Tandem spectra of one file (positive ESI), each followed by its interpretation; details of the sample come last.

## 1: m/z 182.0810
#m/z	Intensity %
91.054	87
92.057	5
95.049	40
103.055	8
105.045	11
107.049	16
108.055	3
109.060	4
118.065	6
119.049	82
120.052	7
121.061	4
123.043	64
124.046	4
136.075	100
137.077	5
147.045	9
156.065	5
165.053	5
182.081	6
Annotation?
Level 2: Tyrosine | C9H11NO3 | [M+H]+ | NC(Cc1ccc(O)cc1)C(=O)O Regioisomers cannot be ruled out by MS2. (Carboxylic acids and derivatives). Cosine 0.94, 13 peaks. Eluted at 0.4 min.
Annotated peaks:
- 91.054 = C7H7+ benzyl/tropylium
- 95.049 = C6H7O+ (*c1ccc(O)cc1)
- 107.049 = C7H7O+ hydroxybenzyl
- 118.065 = C8H8N+ (CH2O2 + H2O lost)
- 119.049 = C8H7O+ (CH5NO2 lost)
- 123.043 = C7H7O2+ (C2H5NO lost)
- 136.075 = C8H10NO+ tyrosine immonium
- 182.081 = C9H12NO3+ precursor

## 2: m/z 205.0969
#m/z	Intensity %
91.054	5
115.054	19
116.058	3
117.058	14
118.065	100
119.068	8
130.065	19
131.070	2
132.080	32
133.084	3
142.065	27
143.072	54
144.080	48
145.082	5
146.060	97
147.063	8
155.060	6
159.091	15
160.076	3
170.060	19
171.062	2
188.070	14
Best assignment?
Putatively Tryptophan (C11H12N2O2, [M+H]+): c1cccc2[nH]cc(CC(N)C(=O)O)c12. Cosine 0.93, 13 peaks. Eluted at 0.9 min.
Annotated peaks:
- 91.054 = C7H7+ (C4H6N2O2 lost)
- 115.054 = C9H7+ (C2H6N2O2 lost)
- 118.065 = C8H8N+ (*c1c[nH]c2ccccc12)
- 130.065 = C9H8N+ indolylmethyl (quinolinium)
- 132.080 = C9H10N+ (*Cc1c[nH]c2ccccc12)
- 142.065 = C10H8N+ (CH5NO2 lost)
- 143.072 = C10H9N+•
- 144.080 = C10H10N+ (CH3NO2 lost)
- 146.060 = C9H8NO+ (C2H5NO lost)
- 159.091 = C10H11N2+ tryptophan immonium
- 170.060 = C11H8NO+ (H2O + NH3 lost)
- 188.070 = C11H10NO2+ (NH3 lost)

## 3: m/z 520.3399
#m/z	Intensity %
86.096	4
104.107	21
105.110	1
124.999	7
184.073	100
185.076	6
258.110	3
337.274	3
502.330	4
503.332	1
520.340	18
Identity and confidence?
Lipid: LPC 18:2 (C26H50NO7P, [M+H]+). The chain is known only by its carbons and double bonds. Eluted at 6.8 min.
Annotated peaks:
- 104.107 = C5H14NO+
- 124.999 = C2H6O4P+
- 184.073 = C5H15NO4P+
- 502.330 = C26H49NO6P+ (H2O lost)
- 520.340 = C26H51NO7P+ precursor

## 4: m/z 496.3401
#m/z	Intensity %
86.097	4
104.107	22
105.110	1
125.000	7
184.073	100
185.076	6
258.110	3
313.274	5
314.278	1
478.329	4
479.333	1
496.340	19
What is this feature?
Level 3: LPC 16:0 | C24H50NO7P | [M+H]+. Eluted at 7.0 min.
Annotated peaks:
- 104.107 = C5H14NO+
- 125.000 = C2H6O4P+
- 184.073 = C5H15NO4P+
- 313.274 = C19H37O3+ (C5H14NO4P lost)
- 478.329 = C24H49NO6P+ (H2O lost)
- 496.340 = C24H51NO7P+ precursor

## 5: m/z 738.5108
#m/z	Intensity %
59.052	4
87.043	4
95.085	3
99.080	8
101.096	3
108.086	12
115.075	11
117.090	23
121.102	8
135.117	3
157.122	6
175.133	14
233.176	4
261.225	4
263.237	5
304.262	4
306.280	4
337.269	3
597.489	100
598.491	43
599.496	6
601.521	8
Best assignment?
Fragments are those of a phosphatidylethanolamine. Mass fits PE 36:5, C41H72NO8P, as [M+H]+. Eluted at 10.1 min.
Annotated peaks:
- 99.080 = C6H11O+
- 115.075 = C6H11O2+
- 117.090 = C6H13O2+
- 157.122 = C9H17O2+
- 175.133 = C9H19O3+
- 263.237 = C18H31O+
- 597.489 = C39H65O4+ (C2H8NO4P lost)
- 601.521 = C39H69O4+ (C2H4NO4P lost)

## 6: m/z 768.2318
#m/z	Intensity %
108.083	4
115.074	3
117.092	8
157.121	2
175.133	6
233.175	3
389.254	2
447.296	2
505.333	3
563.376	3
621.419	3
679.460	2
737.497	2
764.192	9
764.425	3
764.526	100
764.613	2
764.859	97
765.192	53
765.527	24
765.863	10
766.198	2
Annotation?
Unknown. Eluted at 10.4 min.

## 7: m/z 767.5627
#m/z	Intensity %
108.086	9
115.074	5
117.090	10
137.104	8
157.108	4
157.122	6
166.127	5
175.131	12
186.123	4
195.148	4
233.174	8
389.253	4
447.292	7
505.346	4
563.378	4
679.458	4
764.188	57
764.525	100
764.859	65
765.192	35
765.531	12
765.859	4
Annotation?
Unknown. Eluted at 10.6 min.

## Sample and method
Source given for the study: food metagenome
MS platform: maXis
Method: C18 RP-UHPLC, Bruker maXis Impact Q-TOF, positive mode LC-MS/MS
Extract: ethanol
Material: food and beverage
Title: Global Foodomics dataset 3500
MassIVE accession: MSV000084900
